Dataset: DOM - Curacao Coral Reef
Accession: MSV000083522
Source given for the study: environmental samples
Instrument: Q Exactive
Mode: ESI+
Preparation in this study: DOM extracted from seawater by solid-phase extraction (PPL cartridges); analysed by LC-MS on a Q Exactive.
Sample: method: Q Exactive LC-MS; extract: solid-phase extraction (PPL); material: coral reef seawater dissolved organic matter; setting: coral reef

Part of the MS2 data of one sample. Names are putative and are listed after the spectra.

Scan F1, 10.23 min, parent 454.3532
>30%:
210.1853 [C13H24NO+]	228.1960 [C13H26NO2+]
5-30%:
95.0856 [C7H11+]	211.1885	226.1803 [C13H24NO2+]	418.3321 [C26H44NO3+ (loss of 2 H2O)]	436.3424 [C26H46NO4+ (loss of H2O)]
<5%:
81.0701 [C6H9+]	87.0442	109.1012	163.1481	180.1747 [C12H22N+]	182.1538	196.1695 [C12H22NO+]
Scan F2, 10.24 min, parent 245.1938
>30%:
245.1935 [C14H29OS+ precursor]
5-30%:
77.0058 [C2H5OS+]	81.0701 [C6H9+]	83.0857 [C6H11+]	95.0856 [C7H11+]	97.1012 [C7H13+]	227.1835 [C14H27S+ (loss of H2O)]
<5%:
87.0264 [C4H7S+]	91.0212 [C3H7OS+]	101.0420 [C5H9S+]	111.1168 [C8H15+]	115.0577 [C6H11S+]	119.0525 [C5H11OS+]	133.0681 [C6H13OS+]
Scan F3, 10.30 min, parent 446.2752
>30%:
215.1280 [C11H19O4+]	429.2485 [C22H37O8+ (loss of NH3)]
5-30%:
101.0598 [C5H9O2+]	111.0441 [C6H7O2+]	129.0546 [C6H9O3+]	147.0652 [C6H11O4+]	197.1171 [C11H17O3+]	301.2011 [C16H29O5+]
<5%:
83.0493 [C5H7O+]	93.0700	133.1011	151.1117	179.1067 [C11H15O2+]	283.1904 [C16H27O4+]
Scan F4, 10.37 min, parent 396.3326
>30%:
89.0598 [C4H9O2+]	133.0859 [C6H13O3+]
5-30%:
85.1013 [C6H13+]	170.1539 [C10H20NO+]	177.1122 [C8H17O4+]	229.2163	239.1489 [C10H23O6+]	378.3153	379.3055 [C20H43O6+ (loss of NH3)]
<5%:
81.0701 [C6H9+]	83.0857 [C6H11+]	93.0699 [C7H9+]	95.0855 [C7H11+]	151.0966 [C6H15O4+]
Scan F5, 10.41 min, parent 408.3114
>30%:
93.0699 [C7H9+]	133.1011 [C10H13+]	151.1118 [C10H15O+]	168.1383 [C10H18NO+]	226.1802 [C13H24NO2+]
5-30%:
81.0700 [C6H9+]	95.0855 [C7H11+]	105.0698 [C8H9+]	110.0965 [C7H12N+]	150.1277 [C10H16N+]	180.1747 [C12H22N+]	258.2063 [C14H28NO3+]	259.1898 [C14H27O4+]	390.3160
Scan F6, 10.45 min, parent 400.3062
>30%:
89.0597	121.0648 [C8H9O+]	165.0911 [C10H13O2+]	271.1540 [C14H23O5+]
5-30%:
93.0699 [C7H9+]	133.0859	147.0804 [C10H11O+]	177.1123	199.0729	209.1172 [C12H17O3+]	226.1802 [C13H24NO2+]	233.1900	383.2792 [C22H39O5+ (loss of NH3)]
<5%:
277.2162
Scan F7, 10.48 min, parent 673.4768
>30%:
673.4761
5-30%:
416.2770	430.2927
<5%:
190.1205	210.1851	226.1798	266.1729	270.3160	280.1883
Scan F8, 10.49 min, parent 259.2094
>30%:
259.2090 [C15H31OS+ precursor]
5-30%:
77.0058 [C2H5OS+]	83.0856 [C6H11+]	97.1012 [C7H13+]
<5%:
81.0700 [C6H9+]	85.1013 [C6H13+]	87.0264 [C4H7S+]	91.0212 [C3H7OS+]	95.0855 [C7H11+]	105.0369 [C4H9OS+]	111.1168 [C8H15+]	119.0526 [C5H11OS+]	133.0681 [C6H13OS+]	161.0994 [C8H17OS+ (loss of C7H14)]
Scan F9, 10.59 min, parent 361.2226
>30%:
129.0182 [C5H5O4+]	185.0809 [C9H13O4+]
5-30%:
81.0701 [C6H9+]	95.0856 [C7H11+]	109.1014 [C8H13+]	133.1009 [C10H13+]	157.0132 [C6H5O5+]	320.2109
<5%:
83.0857	93.0699 [C7H9+]	107.0855 [C8H11+]	119.0854 [C9H11+]	135.1166	139.0022
Scan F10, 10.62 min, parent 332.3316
>30%:
91.0542 [C7H7+]	332.3310 [C23H42N+ precursor]
5-30%:
240.2686 [C16H34N+ (loss of C7H8)]
<5%:
81.0701	93.0699	95.0855 [C7H11+]	109.1012 [C8H13+]	119.0855 [C9H11+]	137.0962	141.1272	169.1221	185.0807	203.0911	300.0746
Scan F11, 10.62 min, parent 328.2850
>30%:
81.0701 [C6H9+]	85.0649 [C5H9O+]	95.0855 [C7H11+]	127.1118 [C8H15O+]	147.1168 [C11H15+]	161.1324 [C12H17+]	165.1274 [C11H17O+]	183.1379 [C11H19O2+]	184.1696 [C11H22NO+]	200.1644 [C11H22NO2+]	201.1485 [C11H21O3+]	214.1801 [C12H24NO2+]
5-30%:
109.1012 [C8H13+]	179.1431 [C12H19O+]
Scan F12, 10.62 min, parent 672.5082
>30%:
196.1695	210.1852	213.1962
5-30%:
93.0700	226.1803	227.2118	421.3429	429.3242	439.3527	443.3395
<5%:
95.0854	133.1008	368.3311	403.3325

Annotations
F1 (454.3532): Ion formula C26H48NO5+; adduct and structure open.
F2 (245.1938): C14H29OS+; most likely C14H28OS as [M+H]+. No structure assigned.
F3 (446.2752): Ion formula C22H40NO8+; adduct and structure open.
F4 (396.3326): C20H46NO6+; most likely C20H42O6 as [M+NH4]+. No structure assigned. Likely class: Organooxygen compounds.
Chance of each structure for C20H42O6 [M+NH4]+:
  2-[2-[2-[2-(2-decoxyethoxy)ethoxy]ethoxy]ethoxy]ethanol, CCCCCCCCCCOCCOCCOCCOCCOCCO (0.52)
  CCCCC(C)CCCCOCCOCCOCCOCCOCCO (0.06)
  CCCCCCC(C)CCOCCOCCOCCOCCOCCO (0.05)
  CC(C)CCCCCCCOCCOCCOCCOCCOCCO (0.04)
  CCCCCC(C)CCCOCCOCCOCCOCCOCCO (0.04)
  none of these (0.29)
F5 (408.3114): Ion formula C24H42NO4+; adduct and structure open.
F6 (400.3062): Ion formula C22H42NO5+; adduct and structure open.
F7 (673.4768): Unknown.
F8 (259.2094): C15H31OS+; most likely C15H30OS as [M+H]+. No structure assigned.
F9 (361.2226): [M+H]+ of C18H32O7: Tributyl citrate, CCCCOC(=O)CC(O)(CC(=O)OCCCC)C(=O)OCCCC, or an isomer much like it.
Chance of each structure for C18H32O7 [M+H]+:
  Tributyl citrate, CCCCOC(=O)CC(O)(CC(=O)OCCCC)C(=O)OCCCC (0.28)
  tris(2-methylpropyl) 2-hydroxypropane-1,2,3-tricarboxylate, CC(C)COC(=O)CC(O)(CC(=O)OCC(C)C)C(=O)OCC(C)C (0.04)
  none of these (0.68)
F10 (332.3316): [M]+ of C23H42N: Benzyl-dimethyl-tetradecylammonium, CCCCCCCCCCCCCC[N+](C)(C)Cc1ccccc1, or an isomer much like it. Likely class: Benzene and substituted derivatives.
Chance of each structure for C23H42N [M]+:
  Benzyl-dimethyl-tetradecylammonium, CCCCCCCCCCCCCC[N+](C)(C)Cc1ccccc1 (0.48)
  none of these (0.52)
F11 (328.2850): Ion formula C19H38NO3+; adduct and structure open.
F12 (672.5082): No confident match or formula.
